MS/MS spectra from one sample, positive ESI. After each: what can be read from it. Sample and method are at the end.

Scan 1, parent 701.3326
212.1027 12
229.1543 100 C11H21N2O3+
230.1575 10
244.1266 8
245.0769 16
245.1129 42
288.1184 10
316.1102 18
440.2505 22 C26H32F2N3O+
473.2806 11
474.2772 9
534.2175 16
583.3246 13
647.3039 9 C37H37F2N8O+ (3 H2O lost)
Assignment: Level 4: C37H42F2N8O4 | [M+H]+. Observed at 6.3 min.

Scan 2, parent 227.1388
113.1076 7 C6H13N2+ (C5H6O3 lost)
114.0571 10
114.0942 7
124.1096 11
125.0709 76 C6H9N2O+ (C5H10O2 lost)
136.1132 10
141.1008 12 C7H13N2O+ (C4H6O2 lost)
153.1020 26 C8H13N2O+ (C3H6O2 lost)
153.1372 29 C9H17N2+ (C2H2O3 lost)
170.0688 16 C7H10N2O3+•
181.0972 100 C9H13N2O2+ (C2H6O lost)
181.1335 18 C10H17N2O+ (CH2O2 lost)
199.1442 9 C10H19N2O2+ (CO lost)
227.1381 28 precursor
Assignment: Likely formula C11H18N2O3 ([M+H]+, ion C11H19N2O3+). (p = 0.98). Observed at 4.4 min.

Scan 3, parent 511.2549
130.0642 8 C9H8N+
227.1171 100 C14H15N2O+
228.1201 16
229.1546 8 C11H21N2O3+
255.1120 93 C15H15N2O2+
256.1150 18
283.1067 17 C16H15N2O3+
284.1107 4
Assignment: Likely formula C27H34N4O6 ([M+H]+, ion C27H35N4O6+). (p = 0.95). Observed at 6.4 min.

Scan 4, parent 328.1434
143.0608 11 C9H7N2+ (C12H11NO lost)
158.0952 7 C11H12N+ (C10H6N2O lost)
183.0903 17 C12H11N2+ (C9H7NO lost)
184.0749 8 C12H10NO+ (C9H8N2 lost)
211.0854 10 C13H11N2O+ (C8H7N lost)
259.1212 6 C18H15N2+ (C3H3NO lost)
283.1223 7 C20H15N2+ (CH3NO lost)
284.1169 3
285.1361 5
311.1177 5 C21H15N2O+ (NH3 lost)
312.1151 3
313.1198 100 C20H15N3O+•
314.1236 20
328.1438 34 precursor
Assignment: Likely formula C21H17N3O ([M+H]+, ion C21H18N3O+). (p = 0.97). Observed at 6.2 min.
Candidates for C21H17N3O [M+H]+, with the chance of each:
CC1(c2c[nH]c3ccccc23)C=C(O)C(c2c[nH]c3ccccc23)=N1 (in silico): 8%
CC1N=C(c2c[nH]c3ccccc23)C=C1c1c(O)[nH]c2ccccc12 (in silico): 4%
CC1(c2c[nH]c3ccccc23)CC(c2c[nH]c3ccccc23)=NC1=O (in silico): 4%
not listed: 84%

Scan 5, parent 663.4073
183.1484 100 C10H19N2O+
184.1512 11
211.1431 35 C11H19N2O2+
233.1273 9 C13H17N2O2+
245.1847 7 C12H25N2O3+
259.1783 7
261.1232 8 C14H17N2O3+
296.2325 17 C16H30N3O2+
320.1590 9 C16H22N3O4+
342.2375 30 C17H32N3O4+
391.2314 11
419.2274 11 C21H31N4O5+
504.3183 14
532.3132 6
Assignment: Likely formula C33H54N6O8 ([M+H]+, ion C33H55N6O8+). (p = 0.98). Observed at 6.1 min.

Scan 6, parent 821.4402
155.0810 12 C7H11N2O2+
169.1327 55 C9H17N2O+
197.1272 13 C10H17N2O2+
215.1381 100 C10H19N2O3+
272.1593 40 C12H22N3O4+
338.1337 44
367.2327 12
385.2427 32
409.2070 53
437.2018 100
438.2051 23
550.2865 38
581.3654 22
607.3090 28
Assignment: Likely formula C38H60N8O12 ([M+H]+, ion C38H61N8O12+). (p = 0.93). Observed at 5.5 min.
Candidates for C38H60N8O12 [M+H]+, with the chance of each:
CC(C)CC(NC(=O)C(NC(=O)C1CCCN1C(=O)C(CCC(=O)O)NC(=O)C1CCC(=O)N1)C(C)C)C(=O)NCC(=O)N1CCCC1C(=O)NC(C(=O)O)C(C)C (in silico): 20%
not listed: 80%

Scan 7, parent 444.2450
130.0492 9 C5H8NO3+
143.0808 10 C6H11N2O2+
147.0760 40 C5H11N2O3+
171.0762 16 C7H11N2O3+
173.1279 21 C8H17N2O2+
175.1173 7
213.0862 7 C9H13N2O4+
227.1023 12 C10H15N2O4+
230.1128 27 C9H16N3O4+
231.1172 6
244.1283 100 C10H18N3O4+
245.1315 10
303.1765 6
416.2230 14
Assignment: Likely formula C19H33N5O7 ([M+H]+, ion C19H34N5O7+). (p = 0.95). Observed at 3.5 min.

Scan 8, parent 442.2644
133.0602 6 C4H9N2O3+
185.1639 10 C10H21N2O+
213.0862 22 C9H13N2O4+
213.1587 2
230.1126 100 C9H16N3O4+
231.1152 11
Assignment: Likely formula C20H35N5O6 ([M+H]+, ion C20H36N5O6+). (p = 1.00). Observed at 3.4 min.
Candidates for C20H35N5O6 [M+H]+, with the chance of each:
CCC(C)C(N)C(=O)NC(C(=O)N1CCCC1C(=O)NC(CC(N)=O)C(=O)O)C(C)C (in silico): 10%
CC(C)CC(N)C(=O)NC(C(=O)N1CCCC1C(=O)NC(CC(N)=O)C(=O)O)C(C)C (in silico): 7%
not listed: 83%

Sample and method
Sample origin: Staphylococcus aureus
Mass spectrometer: maXis
Method: C18 reversed phase, ESI positive, maXis Q-TOF
Medium: BHI liquid medium
Material: culture supernatant XAD16 extract
Treatment: monoculture
Setting: anaerobic culture
Strain: JE2
Title: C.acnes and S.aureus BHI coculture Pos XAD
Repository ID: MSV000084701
